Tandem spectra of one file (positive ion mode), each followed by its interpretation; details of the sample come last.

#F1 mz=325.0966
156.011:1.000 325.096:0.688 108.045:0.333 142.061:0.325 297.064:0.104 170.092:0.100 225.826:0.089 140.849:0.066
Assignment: Ion C13H17N4O4S+, likely [M+H]+ of C13H16N4O4S; structure open. Class: Benzene and substituted derivatives. Estimated probability 0.98. Retention 4.1 min.
Peak formulas, by exact mass: m/z 325.096 precursor | m/z 297.064 C11H13N4O4S+ loss of C2H4 | m/z 170.092 C7H12N3O2+ loss of C6H5NO2S | m/z 156.011 C6H6NO2S+ loss of C7H11N3O2 | m/z 142.061 C5H8N3O2+ loss of C8H9NO2S | m/z 108.045 C6H6NO+
Chance of each structure for C13H16N4O4S [M+H]+: CCOc1nc(NS(=O)(=O)c2ccc(N)cc2)cc(OC)n1 (in silico): 9% | CCOc1cc(NS(=O)(=O)c2ccc(N)cc2)nc(OC)n1 (in silico): 5% | CCOc1cc(OC)nc(NS(=O)(=O)c2ccc(N)cc2)n1 (in silico): 3% | not listed: 83%

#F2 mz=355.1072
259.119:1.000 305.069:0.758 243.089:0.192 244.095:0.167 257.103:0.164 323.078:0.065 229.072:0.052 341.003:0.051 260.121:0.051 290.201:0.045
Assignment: Ion C14H19N4O5S+, likely [M+H]+ of C14H18N4O5S; structure open. Estimated probability 0.95. Retention 4.1 min.
Peak formulas, by exact mass: m/z 305.069 C13H13N4O3S+ loss of CH6O2 | m/z 259.119 C13H15N4O2+ loss of CH4O3S | m/z 257.103 C13H13N4O2+ loss of CH6O3S | m/z 244.095 C12H12N4O2+• | m/z 229.072 C11H9N4O2+ loss of C3H10O3S

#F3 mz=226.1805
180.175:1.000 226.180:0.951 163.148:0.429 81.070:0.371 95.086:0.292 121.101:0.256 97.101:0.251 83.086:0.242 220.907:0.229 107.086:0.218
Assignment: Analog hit: FA 13:1;O2 | [M+H-H2O]+ | delta -0.9840 | +HN -O. That gives C13H24NO2+. Treat the relationship as a lead only. Retention 4.3 min.
Peak formulas, by exact mass: m/z 226.180 precursor | m/z 180.175 C12H22N+ loss of CH2O2 | m/z 163.148 C12H19+ loss of CH5NO2 | m/z 121.101 C9H13+ loss of C4H11NO2 | m/z 107.086 C8H11+ loss of C5H13NO2 | m/z 97.101 C7H13+ loss of C6H11NO2 | m/z 95.086 C7H11+ loss of C6H13NO2 | m/z 83.086 C6H11+ loss of C7H13NO2 | m/z 81.070 C6H9+ loss of C7H15NO2

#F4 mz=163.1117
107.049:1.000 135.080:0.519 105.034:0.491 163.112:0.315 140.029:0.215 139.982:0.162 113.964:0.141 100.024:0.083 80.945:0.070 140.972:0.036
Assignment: Composition C11H15O+; not identified further. Estimated probability 0.99. Retention 4.4 min.
Peak formulas, by exact mass: m/z 163.112 precursor | m/z 135.080 C9H11O+ loss of C2H4 | m/z 107.049 C7H7O+ loss of C4H8 | m/z 105.034 C7H5O+ loss of C4H10

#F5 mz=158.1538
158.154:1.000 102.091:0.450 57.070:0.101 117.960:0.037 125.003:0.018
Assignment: Ion C9H20NO+, likely [M+H]+ of C9H19NO; structure open. Estimated probability 0.97. Retention 4.6 min.
Peak formulas, by exact mass: m/z 158.154 precursor | m/z 102.091 C5H12NO+ loss of C4H8 | m/z 57.070 C4H9+ loss of C5H11NO

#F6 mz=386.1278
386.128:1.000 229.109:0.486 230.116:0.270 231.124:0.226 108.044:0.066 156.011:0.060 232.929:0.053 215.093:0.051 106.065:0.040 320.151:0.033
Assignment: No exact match. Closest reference: Sulfapyrazole, Cc1cc(NS(=O)(=O)c2ccc(N)cc2)n(-c2ccccc2)n1 ([M+H]+ 329.1067), shifted by +57.0215 (+C2H3NO). That gives C18H19N5O3S ([M+H]+). The link is tentative. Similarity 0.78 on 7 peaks. Retention 5.1 min.
Peak formulas, by exact mass: m/z 386.128 precursor | m/z 231.124 C12H15N4O+ loss of C6H5NO2S | m/z 230.116 C12H14N4O+• | m/z 229.109 C12H13N4O+ loss of C6H7NO2S | m/z 215.093 C11H11N4O+ loss of C7H9NO2S | m/z 156.011 C6H6NO2S+ | m/z 108.044 C6H6NO+ | m/z 106.065 C7H8N+

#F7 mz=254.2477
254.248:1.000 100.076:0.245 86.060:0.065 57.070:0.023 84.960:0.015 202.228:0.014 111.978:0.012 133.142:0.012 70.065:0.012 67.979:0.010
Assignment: Composition C16H32NO+; not identified further. Estimated probability 0.99. Retention 5.1 min.
Peak formulas, by exact mass: m/z 254.248 precursor | m/z 100.076 C5H10NO+ loss of C11H22 | m/z 86.060 C4H8NO+ loss of C12H24 | m/z 70.065 C4H8N+ loss of C12H24O | m/z 57.070 C4H9+ loss of C12H23NO

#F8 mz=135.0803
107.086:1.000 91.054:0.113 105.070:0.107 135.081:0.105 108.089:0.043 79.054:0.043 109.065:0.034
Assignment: Composition C9H11O+; not identified further. Class: Benzene and substituted derivatives. Estimated probability 1.00. Retention 5.6 min.
Peak formulas, by exact mass: m/z 135.081 precursor | m/z 107.086 C8H11+ loss of CO | m/z 105.070 C8H9+ loss of CH2O | m/z 91.054 C7H7+ loss of C2H4O | m/z 79.054 C6H7+ loss of C3H4O

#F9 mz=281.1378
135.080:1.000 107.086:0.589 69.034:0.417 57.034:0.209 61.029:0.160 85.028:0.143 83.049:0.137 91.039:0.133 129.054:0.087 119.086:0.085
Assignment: Composition C15H21O5+; not identified further. Estimated probability 1.00. Retention 5.6 min.
Peak formulas, by exact mass: m/z 135.080 C9H11O+ loss of C6H10O4 | m/z 129.054 C6H9O3+ loss of C9H12O2 | m/z 119.086 C9H11+ loss of C6H10O5 | m/z 107.086 C8H11+ loss of C7H10O5 | m/z 91.039 C3H7O3+ loss of C12H14O2 | m/z 85.028 C4H5O2+ loss of C11H16O3 | m/z 83.049 C5H7O+ loss of C10H14O4 | m/z 69.034 C4H5O+ | m/z 61.029 C2H5O2+ | m/z 57.034 C3H5O+
Chance of each structure for C15H22O6 [M+H-H2O]+: Cc1ccc(C2OC(CO)C(O)C(C(O)CO)O2)cc1C: 27% | Cc1ccc(C2OCC(O)C(C(O)C(O)CO)O2)cc1C: 9% | Cc1ccc(C2OCC(O)C(C(O)C(O)CO)O2)c(C)c1: 7% | not listed: 57%

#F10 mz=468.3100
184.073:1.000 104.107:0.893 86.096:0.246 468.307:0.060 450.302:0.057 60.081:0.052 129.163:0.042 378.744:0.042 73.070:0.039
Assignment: lysophosphatidylcholine; LPC 14:0; C22H46NO7P; [M+H]+. Branching and the place of the chain on the backbone are not determined. Retention 5.6 min.
Peak formulas, by exact mass: m/z 468.307 precursor | m/z 184.073 C5H15NO4P+ | m/z 129.163 C9H21+ | m/z 104.107 C5H14NO+ | m/z 86.096 C5H12N+ | m/z 60.081 C3H10N+

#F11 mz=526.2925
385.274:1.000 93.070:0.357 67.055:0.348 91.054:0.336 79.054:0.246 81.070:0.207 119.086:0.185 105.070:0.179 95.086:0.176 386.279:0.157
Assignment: lysophosphatidylethanolamine; LPE 22:6; C27H44NO7P; [M+H]+. Double-bond position and branching are not determined. Retention 5.9 min.
Peak formulas, by exact mass: m/z 385.274 C25H37O3+ loss of C2H8NO4P | m/z 119.086 C9H11+ | m/z 105.070 C8H9+ | m/z 95.086 C7H11+ | m/z 93.070 C7H9+ | m/z 91.054 C7H7+ | m/z 81.070 C6H9+ | m/z 79.054 C6H7+ | m/z 67.055 C5H7+

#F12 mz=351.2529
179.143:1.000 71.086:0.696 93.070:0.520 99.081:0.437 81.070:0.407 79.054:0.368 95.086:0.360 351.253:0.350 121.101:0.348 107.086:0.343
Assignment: Composition C21H35O4+; not identified further. Estimated probability 1.00. Retention 6.0 min.
Peak formulas, by exact mass: m/z 351.253 precursor | m/z 179.143 C12H19O+ loss of C9H16O3 | m/z 121.101 C9H13+ | m/z 107.086 C8H11+ | m/z 99.081 C6H11O+ | m/z 95.086 C7H11+ | m/z 93.070 C7H9+ | m/z 81.070 C6H9+ | m/z 79.054 C6H7+ | m/z 71.086 C5H11+

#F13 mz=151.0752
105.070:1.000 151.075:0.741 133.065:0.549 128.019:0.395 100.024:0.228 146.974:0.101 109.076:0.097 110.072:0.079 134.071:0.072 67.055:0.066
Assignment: Ion C9H11O2+, likely [M+H]+ of C9H10O2; structure open. Estimated probability 0.94. Retention 6.1 min.
Peak formulas, by exact mass: m/z 151.075 precursor | m/z 133.065 C9H9O+ loss of H2O | m/z 105.070 C8H9+ loss of CH2O2 | m/z 67.055 C5H7+ loss of C4H4O2
Chance of each structure for C9H10O2 [M+H]+: Hydrocinnamic acid, O=C(O)CCc1ccccc1: 21% | 3-methyl-4,5-dihydro-3H-2-benzofuran-1-one, CC1OC(=O)C2=C1CCC=C2: 4% | CC(=O)c1cc(C)ccc1O: 3% | not listed: 72%

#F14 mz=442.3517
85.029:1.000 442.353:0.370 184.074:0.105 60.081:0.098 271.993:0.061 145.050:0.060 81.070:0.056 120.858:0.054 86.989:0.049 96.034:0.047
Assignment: Lipid: CAR 18:1;O (C25H47NO5, [M+H]+). The places of the oxygens and of any double bond are not determined. Retention 6.2 min.
Peak formulas, by exact mass: m/z 442.353 precursor | m/z 184.074 C9H12O4+• | m/z 145.050 C6H9O4+ | m/z 85.029 C4H5O2+ | m/z 81.070 C6H9+ | m/z 60.081 C3H10N+

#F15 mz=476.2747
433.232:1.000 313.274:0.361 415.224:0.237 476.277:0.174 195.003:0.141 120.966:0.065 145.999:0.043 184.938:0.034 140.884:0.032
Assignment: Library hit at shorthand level: LPE 16:0 | C21H44NO7P | [M+Na]+. Compound class: lysophosphatidylethanolamine. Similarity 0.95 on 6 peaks. Retention 6.2 min.
Peak formulas, by exact mass: m/z 476.277 precursor | m/z 433.232 C19H39NaO7P+ loss of C2H5N | m/z 415.224 C19H37NaO6P+ loss of C2H7NO | m/z 313.274 C19H37O3+ loss of C2H7NNaO4P | m/z 195.003 C3H9NaO6P+

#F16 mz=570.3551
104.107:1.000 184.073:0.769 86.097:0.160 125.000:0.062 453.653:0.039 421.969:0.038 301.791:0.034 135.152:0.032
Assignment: LPC 22:5, C30H52NO7P, [M+H]+; lysophosphatidylcholine by its class-specific fragments. Retention 6.2 min.
Peak formulas, by exact mass: m/z 184.073 C5H15NO4P+ | m/z 125.000 C2H6O4P+ | m/z 104.107 C5H14NO+ | m/z 86.097 C5H12N+

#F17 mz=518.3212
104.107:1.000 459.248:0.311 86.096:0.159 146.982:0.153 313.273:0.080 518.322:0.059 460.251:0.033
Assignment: LPC 16:0, C24H50NO7P, [M+Na]+ (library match). Retention 6.2 min.
Peak formulas, by exact mass: m/z 518.322 precursor | m/z 459.248 C21H41NaO7P+ loss of C3H9N | m/z 313.273 C19H37O3+ | m/z 146.982 C2H5NaO4P+ | m/z 104.107 C5H14NO+ | m/z 86.096 C5H12N+

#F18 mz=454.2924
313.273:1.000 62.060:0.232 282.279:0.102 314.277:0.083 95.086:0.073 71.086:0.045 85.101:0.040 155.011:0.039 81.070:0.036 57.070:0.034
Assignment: Fragments are those of a lysophosphatidylethanolamine. Mass fits LPE 16:0, C21H44NO7P, as [M+H]+. Retention 6.2 min.
Peak formulas, by exact mass: m/z 313.273 C19H37O3+ loss of C2H8NO4P | m/z 282.279 C18H36NO+ loss of C3H9O6P | m/z 95.086 C7H11+ | m/z 71.086 C5H11+ | m/z 62.060 C2H8NO+

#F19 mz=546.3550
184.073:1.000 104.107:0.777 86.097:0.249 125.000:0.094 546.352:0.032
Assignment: [M+H]+ of LPC 20:3, C28H52NO7P (rule-based lipid annotation). Retention 6.2 min.
Peak formulas, by exact mass: m/z 546.352 precursor | m/z 184.073 C5H15NO4P+ | m/z 125.000 C2H6O4P+ | m/z 104.107 C5H14NO+ | m/z 86.097 C5H12N+

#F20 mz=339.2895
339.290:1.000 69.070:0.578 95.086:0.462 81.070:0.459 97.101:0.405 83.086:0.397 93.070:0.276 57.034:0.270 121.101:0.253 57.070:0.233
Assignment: Ion C21H39O3+, likely [M+H-H2O]+ of C21H40O4; structure open. Class: Glycerolipids. Estimated probability 0.96. Retention 6.2 min.
Peak formulas, by exact mass: m/z 339.290 precursor | m/z 121.101 C9H13+ | m/z 97.101 C7H13+ | m/z 95.086 C7H11+ | m/z 93.070 C7H9+ | m/z 83.086 C6H11+ | m/z 81.070 C6H9+ | m/z 69.070 C5H9+ | m/z 57.070 C4H9+ | m/z 57.034 C3H5O+

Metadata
Sample origin: Mus musculus
Mass spectrometer: Q Exactive
Study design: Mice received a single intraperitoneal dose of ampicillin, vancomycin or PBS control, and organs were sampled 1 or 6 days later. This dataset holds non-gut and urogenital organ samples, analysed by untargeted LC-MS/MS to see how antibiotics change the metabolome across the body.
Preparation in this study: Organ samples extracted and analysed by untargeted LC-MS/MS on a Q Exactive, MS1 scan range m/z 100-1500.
This injection: sex: female
Data set: ABX 3D Mouse Plates 22-28
